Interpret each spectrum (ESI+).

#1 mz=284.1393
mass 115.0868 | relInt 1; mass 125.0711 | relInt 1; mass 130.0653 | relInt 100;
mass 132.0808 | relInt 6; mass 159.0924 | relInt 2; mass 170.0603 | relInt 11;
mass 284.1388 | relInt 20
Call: Putatively cyclo(L-Trp-L-Pro) (C16H17N3O2, [M+H]+): O=C1NC(Cc2c[nH]c3ccccc23)C(=O)N2CCCC12. (Organic acids and derivatives > Carboxylic acids and derivatives). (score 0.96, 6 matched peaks). tR 2.6 min.
Annotated peaks: 115.0868 = C5H11N2O+; 125.0711 = C6H9N2O+; 130.0653 = C9H8N+ indolylmethyl (quinolinium); 132.0808 = C9H10N+ from *Cc1c[nH]c2ccccc12; 159.0924 = C10H11N2+ tryptophan immonium; 170.0603 = C11H8NO+; 284.1388 = precursor

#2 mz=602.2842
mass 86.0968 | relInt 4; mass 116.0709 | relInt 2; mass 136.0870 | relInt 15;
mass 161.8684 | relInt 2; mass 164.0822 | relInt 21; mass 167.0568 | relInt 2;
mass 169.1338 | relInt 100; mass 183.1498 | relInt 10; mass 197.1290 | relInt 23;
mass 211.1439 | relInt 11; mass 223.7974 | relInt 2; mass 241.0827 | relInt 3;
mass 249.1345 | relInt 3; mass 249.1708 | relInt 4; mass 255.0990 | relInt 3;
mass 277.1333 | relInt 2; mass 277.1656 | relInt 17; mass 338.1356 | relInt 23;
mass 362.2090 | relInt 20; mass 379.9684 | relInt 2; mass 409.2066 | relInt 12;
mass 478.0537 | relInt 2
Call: Ion C29H40N5O9+, likely [M+H]+ of C29H39N5O9; structure open. Estimated probability 0.92. tR 2.7 min.
Chance of each structure for C29H39N5O9 [M+H]+: CC(C)C(NC(=O)C1CCCN1C(=O)C(CCC(=O)O)NC(=O)C1CCC(=O)N1)C(=O)NC(Cc1ccccc1)C(=O)O (in silico) 0.20; other 0.80
Annotated peaks: 86.0968 = C5H12N+; 136.0870 = C7H10N3+; 164.0822 = C8H10N3O+; 169.1338 = C9H17N2O+; 183.1498 = C10H19N2O+; 197.1290 = C10H17N2O2+; 211.1439 = C11H19N2O2+; 338.1356 = C15H20N3O6+

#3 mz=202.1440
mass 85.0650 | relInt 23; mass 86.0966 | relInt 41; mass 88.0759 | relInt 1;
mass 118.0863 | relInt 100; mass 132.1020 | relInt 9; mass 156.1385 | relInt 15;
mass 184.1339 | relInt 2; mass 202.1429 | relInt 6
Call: Ion C10H20NO3+, likely [M+H]+ of C10H19NO3; structure open. Likely class: Carboxylic acids and derivatives. Estimated probability 0.99. tR 2.7 min.
Annotated peaks: 85.0650 = C5H9O+; 86.0966 = C5H12N+; 118.0863 = C5H12NO2+ loss of C5H8O; 132.1020 = C6H14NO2+ loss of C4H6O; 156.1385 = C9H18NO+ loss of CH2O2; 202.1429 = precursor

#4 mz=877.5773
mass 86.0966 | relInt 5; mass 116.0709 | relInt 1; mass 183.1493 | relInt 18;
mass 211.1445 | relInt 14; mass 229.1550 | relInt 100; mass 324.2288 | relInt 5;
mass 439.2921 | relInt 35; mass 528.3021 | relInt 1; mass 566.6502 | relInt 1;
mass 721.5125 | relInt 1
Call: Ion formula C44H77N8O10+; adduct and structure open. Estimated probability 0.97. tR 2.6 min.
Chance of each structure for C22H38N4O5 [2M+H]+: CC(C)CC(N)C(=O)N1CCCC1C(=O)NC(CC(C)C)C(=O)N1CCCC1C(=O)O (in silico) 0.06; CCC(C)C(N)C(=O)N1CCCC1C(=O)NC(CC(C)C)C(=O)N1CCCC1C(=O)O (in silico) 0.04; CC(C)CC(N)C(=O)N1CCCC1C(=O)OC(=O)C1CCCN1C(=O)C(N)CC(C)C 0.04; other 0.86
Annotated peaks: 86.0966 = C5H12N+; 183.1493 = C10H19N2O+; 211.1445 = C11H19N2O2+; 229.1550 = C11H21N2O3+; 324.2288 = C17H30N3O3+

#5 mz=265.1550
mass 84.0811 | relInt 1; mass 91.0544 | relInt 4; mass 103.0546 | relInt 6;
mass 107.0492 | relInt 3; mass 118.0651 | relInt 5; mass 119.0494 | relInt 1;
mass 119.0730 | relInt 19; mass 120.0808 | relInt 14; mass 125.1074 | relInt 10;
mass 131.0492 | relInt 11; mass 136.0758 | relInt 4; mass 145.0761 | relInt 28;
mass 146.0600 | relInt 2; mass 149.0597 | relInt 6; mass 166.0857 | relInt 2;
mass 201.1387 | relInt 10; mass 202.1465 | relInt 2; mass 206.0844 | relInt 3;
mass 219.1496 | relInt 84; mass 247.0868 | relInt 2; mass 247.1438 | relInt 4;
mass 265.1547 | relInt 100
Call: Ion C14H21N2O3+, likely [M+H]+ of C14H20N2O3; structure open. Likely class: Carboxylic acids and derivatives. Estimated probability 0.98. tR 2.6 min.
Annotated peaks: 91.0544 = C7H7+; 103.0546 = C8H7+; 118.0651 = C8H8N+; 119.0730 = C8H9N+•; 120.0808 = C8H10N+; 125.1074 = C7H13N2+; 131.0492 = C9H7O+; 136.0758 = C8H10NO+; 145.0761 = C9H9N2+; 149.0597 = C9H9O2+; 201.1387 = C13H17N2+ loss of CH2O2 + H2O; 219.1496 = C13H19N2O+ loss of CH2O2; 247.1438 = C14H19N2O2+ loss of H2O; 265.1547 = precursor

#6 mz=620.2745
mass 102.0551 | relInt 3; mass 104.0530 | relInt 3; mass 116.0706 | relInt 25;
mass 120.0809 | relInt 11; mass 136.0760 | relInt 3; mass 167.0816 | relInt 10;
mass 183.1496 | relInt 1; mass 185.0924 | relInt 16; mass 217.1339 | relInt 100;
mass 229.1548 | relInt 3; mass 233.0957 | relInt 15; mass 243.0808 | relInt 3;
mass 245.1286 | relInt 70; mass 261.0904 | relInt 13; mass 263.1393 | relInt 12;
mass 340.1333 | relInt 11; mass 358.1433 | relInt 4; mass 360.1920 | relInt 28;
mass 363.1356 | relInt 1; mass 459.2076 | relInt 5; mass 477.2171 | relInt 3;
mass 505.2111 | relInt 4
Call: Ion C29H42N5O8S+, likely [M+H]+ of C29H41N5O8S; structure open. Likely class: Polypeptides. Estimated probability 1.00. tR 2.7 min.
Chance of each structure for C29H41N5O8S [M+H]+: CSCCC(NC(=O)C(N)CCC(=O)O)C(=O)N1CCCC1C(=O)NC(Cc1ccccc1)C(=O)N1CCCC1C(=O)O (in silico) 0.23; other 0.77
Annotated peaks: 116.0706 = C5H10NO2+; 120.0809 = C8H10N+; 167.0816 = C8H11N2O2+; 185.0924 = C8H13N2O3+; 217.1339 = C13H17N2O+; 245.1286 = C14H17N2O2+; 263.1393 = C14H19N2O3+; 358.1433 = C15H24N3O5S+

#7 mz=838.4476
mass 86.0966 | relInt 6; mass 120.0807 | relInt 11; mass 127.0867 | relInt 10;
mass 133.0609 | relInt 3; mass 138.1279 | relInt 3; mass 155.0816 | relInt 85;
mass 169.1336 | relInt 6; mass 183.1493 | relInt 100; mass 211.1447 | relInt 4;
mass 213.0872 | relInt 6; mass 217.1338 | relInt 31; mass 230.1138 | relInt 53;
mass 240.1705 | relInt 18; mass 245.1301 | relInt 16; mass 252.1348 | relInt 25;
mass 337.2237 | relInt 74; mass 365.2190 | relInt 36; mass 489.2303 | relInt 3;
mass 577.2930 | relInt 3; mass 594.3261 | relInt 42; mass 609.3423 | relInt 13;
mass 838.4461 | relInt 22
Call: Ion C41H60N9O10+, likely [M+H]+ of C41H59N9O10; structure open. Likely class: Peptidomimetics. Estimated probability 0.95. tR 2.6 min.
Chance of each structure for C41H59N9O10 [M+H]+: CCC(C)C(NC(=O)C1CCCN1C(=O)CNC(=O)C1CCCN1C(=O)C(Cc1ccccc1)NC(=O)C1CCCN1)C(=O)N1CCCC1C(=O)NC(CC(N)=O)C(=O)O 0.45; CC(C)CC(NC(=O)C1CCCN1C(=O)CNC(=O)C1CCCN1C(=O)C(Cc1ccccc1)NC(=O)C1CCCN1)C(=O)N1CCCC1C(=O)NC(CC(N)=O)C(=O)O (in silico) 0.04; other 0.51
Annotated peaks: 86.0966 = C5H12N+; 120.0807 = C8H10N+; 127.0867 = C6H11N2O+; 155.0816 = C7H11N2O2+; 169.1336 = C9H17N2O+; 183.1493 = C10H19N2O+; 213.0872 = C9H13N2O4+; 217.1338 = C13H17N2O+; 230.1138 = C9H16N3O4+; 240.1705 = C12H22N3O2+; 252.1348 = C12H18N3O3+; 838.4461 = precursor

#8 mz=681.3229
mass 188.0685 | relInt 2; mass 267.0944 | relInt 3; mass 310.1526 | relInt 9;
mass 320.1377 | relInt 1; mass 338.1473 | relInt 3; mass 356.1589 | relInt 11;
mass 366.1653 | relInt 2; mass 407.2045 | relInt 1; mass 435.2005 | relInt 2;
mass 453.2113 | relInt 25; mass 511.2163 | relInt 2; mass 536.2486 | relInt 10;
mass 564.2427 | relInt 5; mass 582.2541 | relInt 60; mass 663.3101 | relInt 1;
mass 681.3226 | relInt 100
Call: Ion C32H46N6NaO9+, likely [M+Na]+ of C32H46N6O9; structure open. Estimated probability 0.99. tR 2.6 min.
Annotated peaks: 310.1526 = C16H21N3NaO2+; 356.1589 = C17H23N3NaO4+; 564.2427 = C27H35N5NaO7+; 681.3226 = precursor

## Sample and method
Listed for the study as a whole: Pseudomonas, Bacillus
Instrument: Q Exactive
This injection: time: 72 hours
Study: Pseud Bac timecourse
